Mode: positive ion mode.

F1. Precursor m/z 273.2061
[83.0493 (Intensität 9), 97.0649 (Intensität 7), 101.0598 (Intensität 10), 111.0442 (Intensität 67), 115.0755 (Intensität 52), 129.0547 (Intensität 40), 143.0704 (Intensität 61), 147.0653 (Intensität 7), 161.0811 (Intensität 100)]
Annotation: Ion C15H29O4+, likely [M+H]+ of C15H28O4; structure open. (p = 0.99). Retention 648 s.
Peaks: m/z 161.0811 C7H13O4+ | m/z 147.0653 C6H11O4+ | m/z 143.0704 C7H11O3+ | m/z 129.0547 C6H9O3+ | m/z 115.0755 C6H11O2+ | m/z 111.0442 C6H7O2+ | m/z 101.0598 C5H9O2+ | m/z 97.0649 C6H9O+ | m/z 83.0493 C5H7O+

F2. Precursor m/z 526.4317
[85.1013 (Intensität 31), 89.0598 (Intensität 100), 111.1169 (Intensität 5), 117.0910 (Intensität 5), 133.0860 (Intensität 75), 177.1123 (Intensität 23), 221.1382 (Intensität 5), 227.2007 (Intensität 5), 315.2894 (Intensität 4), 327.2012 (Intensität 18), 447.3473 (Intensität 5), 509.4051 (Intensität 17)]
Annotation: Ion C27H60NO8+, likely [M+NH4]+ of C27H56O8; structure open. (p = 0.96). Retention 651 s.
Structure candidates for C27H56O8 [M+NH4]+, most likely first: CCCCCCCCCCCCCOCCOCCOCCOCCOCCOCCOCCO, p=0.19 | CCCCCCCCCCCC(C)OCCOCCOCCOCCOCCOCCOCCO (in silico), p=0.10 | something else, p=0.71
Peaks: m/z 509.4051 C27H57O8+ | m/z 327.2012 C14H31O8+ | m/z 227.2007 C14H27O2+ | m/z 117.0910 C6H13O2+ | m/z 111.1169 C8H15+ | m/z 85.1013 C6H13+

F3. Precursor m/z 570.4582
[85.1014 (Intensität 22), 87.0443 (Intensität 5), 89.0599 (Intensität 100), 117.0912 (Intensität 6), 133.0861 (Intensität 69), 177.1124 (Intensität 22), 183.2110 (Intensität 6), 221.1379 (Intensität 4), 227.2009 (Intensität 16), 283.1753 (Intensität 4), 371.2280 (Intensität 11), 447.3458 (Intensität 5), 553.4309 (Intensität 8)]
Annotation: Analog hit: Polidocanol | CCCCCCCCCCCCOCCOCCOCCOCCOCCOCCOCCOCCOCCO | [M+NH4]+ | delta -30.0106 | -CH2O. Likely C29H60O9, observed as [M+NH4]+. Treat the relationship as a lead only. Retention 658 s.
Peaks: m/z 553.4309 C29H61O9+ | m/z 371.2280 C16H35O9+ | m/z 283.1753 C12H27O7+ | m/z 221.1379 C10H21O5+ | m/z 183.2110 C13H27+ | m/z 177.1124 C8H17O4+ | m/z 133.0861 C6H13O3+ | m/z 117.0912 C6H13O2+ | m/z 89.0599 C4H9O2+ | m/z 87.0443 C4H7O2+ | m/z 85.1014 C6H13+

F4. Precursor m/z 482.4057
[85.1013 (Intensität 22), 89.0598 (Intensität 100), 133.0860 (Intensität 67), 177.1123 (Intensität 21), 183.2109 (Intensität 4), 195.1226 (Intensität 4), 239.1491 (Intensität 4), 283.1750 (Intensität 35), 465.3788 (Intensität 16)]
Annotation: Ion C25H56NO7+, likely [M+NH4]+ of C25H52O7; structure open. (p = 0.99). Retention 660 s.
Structure candidates for C25H52O7 [M+NH4]+, most likely first: CCCCCCCCCCCCCOCCOCCOCCOCCOCCOCCO, p=0.30 | CC(C)CCCCCCCCCCOCCOCCOCCOCCOCCOCCO, p=0.09 | something else, p=0.61
Peaks: m/z 465.3788 C25H53O7+ | m/z 283.1750 C12H27O7+ | m/z 239.1491 C10H23O6+ | m/z 195.1226 C8H19O5+ | m/z 183.2109 C13H27+ | m/z 85.1013 C6H13+

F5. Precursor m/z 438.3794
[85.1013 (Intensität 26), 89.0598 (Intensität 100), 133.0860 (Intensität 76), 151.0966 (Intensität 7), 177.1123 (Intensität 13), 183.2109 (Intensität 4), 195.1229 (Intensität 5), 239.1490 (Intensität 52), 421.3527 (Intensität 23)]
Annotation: Ion C23H52NO6+, likely [M+NH4]+ of C23H48O6; structure open. (p = 0.99). Retention 660 s.
Structure candidates for C23H48O6 [M+NH4]+, most likely first: 2-[2-[2-[2-(2-tridecoxyethoxy)ethoxy]ethoxy]ethoxy]ethanol, CCCCCCCCCCCCCOCCOCCOCCOCCOCCO, p=0.30 | something else, p=0.70
Peaks: m/z 421.3527 C23H49O6+ | m/z 239.1490 C10H23O6+ | m/z 195.1229 C8H19O5+ | m/z 183.2109 C13H27+ | m/z 151.0966 C6H15O4+ | m/z 85.1013 C6H13+

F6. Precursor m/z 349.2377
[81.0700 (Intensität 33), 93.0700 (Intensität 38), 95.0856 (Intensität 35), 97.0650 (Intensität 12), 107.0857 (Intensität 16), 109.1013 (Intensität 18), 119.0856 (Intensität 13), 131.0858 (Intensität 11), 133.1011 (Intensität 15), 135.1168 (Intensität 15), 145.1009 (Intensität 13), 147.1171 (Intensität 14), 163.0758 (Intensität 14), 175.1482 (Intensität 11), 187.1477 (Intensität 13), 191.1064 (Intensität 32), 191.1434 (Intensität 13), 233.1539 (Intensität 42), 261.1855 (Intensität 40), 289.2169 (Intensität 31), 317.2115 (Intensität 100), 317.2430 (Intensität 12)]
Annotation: Composition C21H33O4+; not identified further. (p = 0.99). Retention 661 s.
Peaks: m/z 317.2115 C20H29O3+ | m/z 289.2169 C19H29O2+ | m/z 261.1855 C17H25O2+ | m/z 233.1539 C15H21O2+ | m/z 191.1434 C13H19O+ | m/z 191.1064 C12H15O2+ | m/z 187.1477 C14H19+ | m/z 175.1482 C13H19+ | m/z 163.0758 C10H11O2+ | m/z 147.1171 C11H15+ | m/z 145.1009 C11H13+ | m/z 135.1168 C10H15+ | m/z 133.1011 C10H13+ | m/z 131.0858 C10H11+ | m/z 119.0856 C9H11+ | m/z 109.1013 C8H13+ | m/z 107.0857 C8H11+ | m/z 97.0650 C6H9O+ | m/z 95.0856 C7H11+ | m/z 93.0700 C7H9+ | m/z 81.0700 C6H9+

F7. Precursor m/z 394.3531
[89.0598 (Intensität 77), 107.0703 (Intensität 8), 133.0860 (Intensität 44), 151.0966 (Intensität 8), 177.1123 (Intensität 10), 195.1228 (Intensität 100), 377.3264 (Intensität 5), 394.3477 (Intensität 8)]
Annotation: Ion C21H48NO5+, likely [M+NH4]+ of C21H44O5; structure open. Class: Organooxygen compounds. (p = 0.98). Retention 663 s.
Structure candidates for C21H44O5 [M+NH4]+, most likely first: 2-[2-[2-(2-tridecoxyethoxy)ethoxy]ethoxy]ethanol, CCCCCCCCCCCCCOCCOCCOCCOCCO, p=0.13 | 2-[2-[2-(2-tridecan-7-yloxyethoxy)ethoxy]ethoxy]ethanol, CCCCCCC(CCCCCC)OCCOCCOCCOCCO, p=0.06 | CCCCCCCCCCCC(C)OCCOCCOCCOCCO (in silico), p=0.04 | something else, p=0.77
Peaks: m/z 377.3264 C21H45O5+ | m/z 195.1228 C8H19O5+ | m/z 151.0966 C6H15O4+ | m/z 107.0703 C4H11O3+

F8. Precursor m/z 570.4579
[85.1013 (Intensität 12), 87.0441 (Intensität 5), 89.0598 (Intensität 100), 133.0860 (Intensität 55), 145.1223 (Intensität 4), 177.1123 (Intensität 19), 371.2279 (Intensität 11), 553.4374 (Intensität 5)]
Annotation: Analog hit: Polidocanol | CCCCCCCCCCCCOCCOCCOCCOCCOCCOCCOCCOCCOCCO | [M+NH4]+ | delta -30.0106 | -CH2O. Likely C29H60O9, observed as [M+NH4]+. The scaffold is a hypothesis. Retention 664 s.
Peaks: m/z 371.2279 C16H35O9+ | m/z 177.1123 C8H17O4+ | m/z 133.0860 C6H13O3+ | m/z 89.0598 C4H9O2+ | m/z 87.0441 C4H7O2+ | m/z 85.1013 C6H13+

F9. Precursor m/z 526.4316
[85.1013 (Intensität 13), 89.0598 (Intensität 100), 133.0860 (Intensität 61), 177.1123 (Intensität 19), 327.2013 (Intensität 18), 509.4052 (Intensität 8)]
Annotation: Ion C27H60NO8+, likely [M+NH4]+ of C27H56O8; structure open. (p = 0.98). Retention 665 s.
Structure candidates for C27H56O8 [M+NH4]+, most likely first: CCCCCCCCCCCCCOCCOCCOCCOCCOCCOCCOCCO, p=0.19 | CCCCCCCCCCCC(C)OCCOCCOCCOCCOCCOCCOCCO (in silico), p=0.10 | something else, p=0.71
Peaks: m/z 509.4052 C27H57O8+ | m/z 327.2013 C14H31O8+ | m/z 85.1013 C6H13+

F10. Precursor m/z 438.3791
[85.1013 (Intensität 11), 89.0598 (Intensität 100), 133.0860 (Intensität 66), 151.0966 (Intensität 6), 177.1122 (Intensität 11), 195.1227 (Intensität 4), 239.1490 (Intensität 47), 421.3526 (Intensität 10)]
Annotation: Ion C23H52NO6+, likely [M+NH4]+ of C23H48O6; structure open. Class: Organooxygen compounds. (p = 0.94). Retention 666 s.
Structure candidates for C23H48O6 [M+NH4]+, most likely first: 2-[2-[2-[2-(2-tridecoxyethoxy)ethoxy]ethoxy]ethoxy]ethanol, CCCCCCCCCCCCCOCCOCCOCCOCCOCCO, p=0.22 | CCCCCCCCCCCC(C)OCCOCCOCCOCCOCCO (in silico), p=0.05 | something else, p=0.73
Peaks: m/z 421.3526 C23H49O6+ | m/z 239.1490 C10H23O6+ | m/z 195.1227 C8H19O5+ | m/z 151.0966 C6H15O4+ | m/z 85.1013 C6H13+

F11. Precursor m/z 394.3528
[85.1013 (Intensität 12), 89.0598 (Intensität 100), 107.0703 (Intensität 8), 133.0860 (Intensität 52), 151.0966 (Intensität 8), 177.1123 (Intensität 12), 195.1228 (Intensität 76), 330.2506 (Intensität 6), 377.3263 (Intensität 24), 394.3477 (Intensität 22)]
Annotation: Ion C21H48NO5+, likely [M+NH4]+ of C21H44O5; structure open. (p = 0.97). Retention 668 s.
Structure candidates for C21H44O5 [M+NH4]+, most likely first: 2-[2-[2-(2-tridecoxyethoxy)ethoxy]ethoxy]ethanol, CCCCCCCCCCCCCOCCOCCOCCOCCO, p=0.13 | 2-[2-[2-(2-tridecan-7-yloxyethoxy)ethoxy]ethoxy]ethanol, CCCCCCC(CCCCCC)OCCOCCOCCOCCO, p=0.06 | CCCCCCCCCCCC(C)OCCOCCOCCOCCO (in silico), p=0.04 | something else, p=0.77
Peaks: m/z 377.3263 C21H45O5+ | m/z 195.1228 C8H19O5+ | m/z 151.0966 C6H15O4+ | m/z 107.0703 C4H11O3+ | m/z 85.1013 C6H13+

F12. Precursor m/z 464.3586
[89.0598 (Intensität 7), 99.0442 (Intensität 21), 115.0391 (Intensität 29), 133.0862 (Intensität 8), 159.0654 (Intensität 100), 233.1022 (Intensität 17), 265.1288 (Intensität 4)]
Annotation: Ion C24H50NO7+, likely [M+NH4]+ of C24H46O7; structure open. (p = 0.77). Retention 683 s.
Peaks: m/z 265.1288 C11H21O7+ | m/z 233.1022 C10H17O6+ | m/z 159.0654 C7H11O4+ | m/z 115.0391 C5H7O3+ | m/z 99.0442 C5H7O2+

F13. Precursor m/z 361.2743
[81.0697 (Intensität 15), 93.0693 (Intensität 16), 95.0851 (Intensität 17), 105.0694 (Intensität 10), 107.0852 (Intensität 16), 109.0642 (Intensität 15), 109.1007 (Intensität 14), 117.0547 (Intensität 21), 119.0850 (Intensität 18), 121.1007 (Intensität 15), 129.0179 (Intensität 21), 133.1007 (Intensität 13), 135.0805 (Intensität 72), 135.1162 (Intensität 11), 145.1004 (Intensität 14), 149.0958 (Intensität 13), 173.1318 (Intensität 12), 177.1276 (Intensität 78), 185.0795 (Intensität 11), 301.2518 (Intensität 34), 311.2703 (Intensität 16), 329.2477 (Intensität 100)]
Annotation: Composition C23H37O3+; not identified further. (p = 1.00). Retention 685 s.
Peaks: m/z 329.2477 C22H33O2+ | m/z 177.1276 C12H17O+ | m/z 173.1318 C13H17+ | m/z 149.0958 C10H13O+ | m/z 145.1004 C11H13+ | m/z 135.1162 C10H15+ | m/z 135.0805 C9H11O+ | m/z 133.1007 C10H13+ | m/z 121.1007 C9H13+ | m/z 119.0850 C9H11+ | m/z 117.0547 C5H9O3+ | m/z 109.1007 C8H13+ | m/z 109.0642 C7H9O+ | m/z 107.0852 C8H11+ | m/z 105.0694 C8H9+ | m/z 95.0851 C7H11+ | m/z 93.0693 C7H9+ | m/z 81.0697 C6H9+

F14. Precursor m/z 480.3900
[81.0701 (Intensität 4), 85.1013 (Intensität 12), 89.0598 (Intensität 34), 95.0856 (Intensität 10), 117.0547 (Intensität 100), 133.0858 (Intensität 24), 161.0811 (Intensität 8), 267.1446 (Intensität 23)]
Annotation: Ion C25H54NO7+, likely [M+NH4]+ of C25H50O7; structure open. (p = 0.97). Retention 689 s.
Structure candidates for C25H50O7 [M+NH4]+, most likely first: CCCCCCCCCCCCCCOCCOCCOCCOCCOCC(=O)OC (in silico), p=0.22 | something else, p=0.78
Peaks: m/z 267.1446 C11H23O7+ | m/z 161.0811 C7H13O4+ | m/z 117.0547 C5H9O3+ | m/z 95.0856 C7H11+ | m/z 85.1013 C6H13+ | m/z 81.0701 C6H9+

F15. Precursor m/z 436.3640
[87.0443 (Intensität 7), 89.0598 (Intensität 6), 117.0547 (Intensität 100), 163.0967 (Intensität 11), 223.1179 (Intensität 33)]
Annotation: Composition C23H50NO6+; not identified further. (p = 1.00). Retention 689 s.
Peaks: m/z 223.1179 C9H19O6+ | m/z 163.0967 C7H15O4+ | m/z 117.0547 C5H9O3+ | m/z 87.0443 C4H7O2+

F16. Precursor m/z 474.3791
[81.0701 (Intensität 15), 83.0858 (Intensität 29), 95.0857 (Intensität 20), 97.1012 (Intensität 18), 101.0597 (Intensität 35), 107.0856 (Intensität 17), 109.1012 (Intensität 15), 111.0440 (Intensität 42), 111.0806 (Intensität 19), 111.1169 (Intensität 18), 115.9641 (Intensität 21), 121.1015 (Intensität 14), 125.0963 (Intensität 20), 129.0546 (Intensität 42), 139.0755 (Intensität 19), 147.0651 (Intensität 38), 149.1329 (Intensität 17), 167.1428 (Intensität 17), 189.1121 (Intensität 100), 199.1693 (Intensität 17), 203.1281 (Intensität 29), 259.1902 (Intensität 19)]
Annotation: Ion C26H52NO6+, likely [M+NH4]+ of C26H48O6; structure open. (p = 0.96). Retention 696 s.
Peaks: m/z 259.1902 C14H27O4+ | m/z 203.1281 C10H19O4+ | m/z 199.1693 C12H23O2+ | m/z 189.1121 C9H17O4+ | m/z 167.1428 C11H19O+ | m/z 149.1329 C11H17+ | m/z 147.0651 C6H11O4+ | m/z 139.0755 C8H11O2+ | m/z 129.0546 C6H9O3+ | m/z 125.0963 C8H13O+ | m/z 121.1015 C9H13+ | m/z 111.1169 C8H15+ | m/z 111.0806 C7H11O+ | m/z 111.0440 C6H7O2+ | m/z 109.1012 C8H13+ | m/z 107.0856 C8H11+ | m/z 101.0597 C5H9O2+ | m/z 97.1012 C7H13+ | m/z 95.0857 C7H11+ | m/z 83.0858 C6H11+ | m/z 81.0701 C6H9+

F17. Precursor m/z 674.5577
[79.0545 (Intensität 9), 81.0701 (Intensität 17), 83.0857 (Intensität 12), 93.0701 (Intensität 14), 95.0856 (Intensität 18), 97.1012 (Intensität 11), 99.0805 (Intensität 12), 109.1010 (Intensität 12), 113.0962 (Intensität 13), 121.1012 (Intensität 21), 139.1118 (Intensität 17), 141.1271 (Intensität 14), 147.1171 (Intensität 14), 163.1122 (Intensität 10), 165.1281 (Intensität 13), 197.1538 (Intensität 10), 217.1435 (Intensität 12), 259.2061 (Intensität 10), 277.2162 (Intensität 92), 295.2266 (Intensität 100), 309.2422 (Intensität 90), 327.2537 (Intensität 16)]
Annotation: Composition C38H76NO8+; not identified further. (p = 0.97). Retention 728 s.
Peaks: m/z 327.2537 C19H35O4+ | m/z 309.2422 C19H33O3+ | m/z 295.2266 C18H31O3+ | m/z 277.2162 C18H29O2+ | m/z 259.2061 C18H27O+ | m/z 217.1435 C11H21O4+ | m/z 197.1538 C12H21O2+ | m/z 165.1281 C11H17O+ | m/z 163.1122 C11H15O+ | m/z 147.1171 C11H15+ | m/z 141.1271 C9H17O+ | m/z 139.1118 C9H15O+ | m/z 121.1012 C9H13+ | m/z 113.0962 C7H13O+ | m/z 109.1010 C8H13+ | m/z 99.0805 C6H11O+ | m/z 97.1012 C7H13+ | m/z 95.0856 C7H11+ | m/z 93.0701 C7H9+ | m/z 83.0857 C6H11+ | m/z 81.0701 C6H9+ | m/z 79.0545 C6H7+

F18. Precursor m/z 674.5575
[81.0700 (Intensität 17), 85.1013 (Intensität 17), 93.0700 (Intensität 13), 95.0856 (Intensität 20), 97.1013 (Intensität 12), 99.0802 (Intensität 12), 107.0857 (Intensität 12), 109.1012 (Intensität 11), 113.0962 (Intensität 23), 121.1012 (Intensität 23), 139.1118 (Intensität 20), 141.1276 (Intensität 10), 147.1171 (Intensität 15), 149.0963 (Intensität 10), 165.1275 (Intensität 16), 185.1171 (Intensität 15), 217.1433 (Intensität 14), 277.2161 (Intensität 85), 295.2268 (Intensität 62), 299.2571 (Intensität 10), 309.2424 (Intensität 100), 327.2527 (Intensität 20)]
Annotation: Composition C38H76NO8+; not identified further. (p = 0.97). Retention 736 s.
Peaks: m/z 327.2527 C19H35O4+ | m/z 309.2424 C19H33O3+ | m/z 295.2268 C18H31O3+ | m/z 277.2161 C18H29O2+ | m/z 217.1433 C11H21O4+ | m/z 185.1171 C10H17O3+ | m/z 165.1275 C11H17O+ | m/z 149.0963 C10H13O+ | m/z 147.1171 C11H15+ | m/z 141.1276 C9H17O+ | m/z 139.1118 C9H15O+ | m/z 121.1012 C9H13+ | m/z 113.0962 C7H13O+ | m/z 109.1012 C8H13+ | m/z 107.0857 C8H11+ | m/z 99.0802 C6H11O+ | m/z 97.1013 C7H13+ | m/z 95.0856 C7H11+ | m/z 93.0700 C7H9+ | m/z 85.1013 C6H13+ | m/z 81.0700 C6H9+

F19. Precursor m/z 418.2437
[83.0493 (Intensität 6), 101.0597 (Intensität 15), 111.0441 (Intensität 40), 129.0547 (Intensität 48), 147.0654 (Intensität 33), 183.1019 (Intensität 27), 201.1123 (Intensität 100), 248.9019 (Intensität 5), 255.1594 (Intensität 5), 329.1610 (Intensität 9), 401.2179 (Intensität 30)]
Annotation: Composition C20H36NO8+; not identified further. (p = 1.00). Retention 797 s.
Peaks: m/z 401.2179 C20H33O8+ | m/z 255.1594 C14H23O4+ | m/z 201.1123 C10H17O4+ | m/z 183.1019 C10H15O3+ | m/z 147.0654 C6H11O4+ | m/z 129.0547 C6H9O3+ | m/z 111.0441 C6H7O2+ | m/z 101.0597 C5H9O2+ | m/z 83.0493 C5H7O+

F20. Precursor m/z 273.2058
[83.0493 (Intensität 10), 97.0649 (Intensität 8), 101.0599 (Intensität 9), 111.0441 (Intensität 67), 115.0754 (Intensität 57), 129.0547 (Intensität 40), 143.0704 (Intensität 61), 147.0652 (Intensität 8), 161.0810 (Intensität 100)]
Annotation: Ion C15H29O4+, likely [M+H]+ of C15H28O4; structure open. (p = 0.99). Retention 801 s.
Peaks: m/z 161.0810 C7H13O4+ | m/z 147.0652 C6H11O4+ | m/z 143.0704 C7H11O3+ | m/z 129.0547 C6H9O3+ | m/z 115.0754 C6H11O2+ | m/z 111.0441 C6H7O2+ | m/z 101.0599 C5H9O2+ | m/z 97.0649 C6H9O+ | m/z 83.0493 C5H7O+

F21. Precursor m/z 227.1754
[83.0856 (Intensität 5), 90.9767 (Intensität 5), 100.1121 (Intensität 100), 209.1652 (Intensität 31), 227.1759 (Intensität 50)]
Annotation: Composition C12H23N2O2+; not identified further. (p = 1.00). Retention 802 s.
Peaks: m/z 227.1759 C12H23N2O2+ (precursor) | m/z 209.1652 C12H21N2O+ | m/z 100.1121 C6H14N+ | m/z 83.0856 C6H11+

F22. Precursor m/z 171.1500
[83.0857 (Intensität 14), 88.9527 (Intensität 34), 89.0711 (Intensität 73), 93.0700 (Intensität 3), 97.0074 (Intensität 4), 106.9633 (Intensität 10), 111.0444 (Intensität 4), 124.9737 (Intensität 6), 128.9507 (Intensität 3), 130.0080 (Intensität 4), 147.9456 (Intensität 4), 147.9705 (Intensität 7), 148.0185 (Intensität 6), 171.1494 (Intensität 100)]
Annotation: Ion C9H19N2O+, likely [M+H]+ of C9H18N2O; structure open. (p = 0.95). Retention 803 s.
Peaks: m/z 171.1494 C9H19N2O+ (precursor) | m/z 93.0700 C7H9+ | m/z 89.0711 C3H9N2O+ | m/z 83.0857 C6H11+

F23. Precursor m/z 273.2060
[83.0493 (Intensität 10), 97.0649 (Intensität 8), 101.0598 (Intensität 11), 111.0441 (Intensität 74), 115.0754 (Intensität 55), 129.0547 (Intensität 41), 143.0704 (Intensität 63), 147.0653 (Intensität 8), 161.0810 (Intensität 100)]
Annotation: Ion C15H29O4+, likely [M+H]+ of C15H28O4; structure open. (p = 0.99). Retention 807 s.
Peaks: m/z 161.0810 C7H13O4+ | m/z 147.0653 C6H11O4+ | m/z 143.0704 C7H11O3+ | m/z 129.0547 C6H9O3+ | m/z 115.0754 C6H11O2+ | m/z 111.0441 C6H7O2+ | m/z 101.0598 C5H9O2+ | m/z 97.0649 C6H9O+ | m/z 83.0493 C5H7O+

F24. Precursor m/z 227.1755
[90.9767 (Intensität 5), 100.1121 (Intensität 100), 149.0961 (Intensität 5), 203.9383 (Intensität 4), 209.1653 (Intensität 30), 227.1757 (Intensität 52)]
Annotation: Composition C12H23N2O2+; not identified further. (p = 1.00). Retention 807 s.
Peaks: m/z 227.1757 C12H23N2O2+ (precursor) | m/z 209.1653 C12H21N2O+ | m/z 149.0961 C10H13O+ | m/z 100.1121 C6H14N+

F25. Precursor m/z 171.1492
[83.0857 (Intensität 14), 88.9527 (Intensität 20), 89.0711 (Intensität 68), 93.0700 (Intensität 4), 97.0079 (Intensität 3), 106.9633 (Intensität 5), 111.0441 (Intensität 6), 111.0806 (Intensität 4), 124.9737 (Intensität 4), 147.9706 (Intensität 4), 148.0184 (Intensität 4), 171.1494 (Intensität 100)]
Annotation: Ion C9H19N2O+, likely [M+H]+ of C9H18N2O; structure open. (p = 0.95). Retention 808 s.
Peaks: m/z 171.1494 C9H19N2O+ (precursor) | m/z 111.0806 C7H11O+ | m/z 93.0700 C7H9+ | m/z 89.0711 C3H9N2O+ | m/z 83.0857 C6H11+

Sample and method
Source given for the study: environmental samples
MS platform: Q Exactive
Material: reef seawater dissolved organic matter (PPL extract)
Extract: solid-phase extraction (PPL)
Setting: coral reef, Moorea
Title: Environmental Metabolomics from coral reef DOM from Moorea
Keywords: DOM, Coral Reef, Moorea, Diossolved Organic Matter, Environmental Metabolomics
